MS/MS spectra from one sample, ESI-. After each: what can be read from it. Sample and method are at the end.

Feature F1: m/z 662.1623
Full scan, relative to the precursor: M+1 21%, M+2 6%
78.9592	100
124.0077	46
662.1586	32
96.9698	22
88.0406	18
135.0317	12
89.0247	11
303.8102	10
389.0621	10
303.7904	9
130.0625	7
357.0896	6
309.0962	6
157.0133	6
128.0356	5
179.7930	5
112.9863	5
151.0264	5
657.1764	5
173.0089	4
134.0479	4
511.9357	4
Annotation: Level 4: C25H28ClF3N7O9-. RT = 43 s Energy setting: 40.

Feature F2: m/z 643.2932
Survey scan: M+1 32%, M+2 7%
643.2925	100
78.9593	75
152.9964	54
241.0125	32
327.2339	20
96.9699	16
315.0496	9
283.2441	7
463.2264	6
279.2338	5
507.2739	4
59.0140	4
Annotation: lysophosphatidylinositol; LPI 22:6; C31H49O12P; [M-H]-. RT = 570 s Energy setting: 40.

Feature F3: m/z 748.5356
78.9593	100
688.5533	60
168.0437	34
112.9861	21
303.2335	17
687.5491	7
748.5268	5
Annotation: Lipid PE O-38:6 (C43H76NO7P, [M-H]-); chains and positions are not fixed. RT = 579 s Energy setting: 40.

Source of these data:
Species: Homo sapiens
Acquired on: Thermo Q Exactive HF-X Orbitrap
Treatment: untreated control
Method: reversed phase C18, negative mode
Material: monocytes (cultured cells)
This injection: sample source: Cultured cells; chromatography: Reversed phase; ACQUITY UPLC BEH C18 (100 x 2.1mm,1.7um)
Project: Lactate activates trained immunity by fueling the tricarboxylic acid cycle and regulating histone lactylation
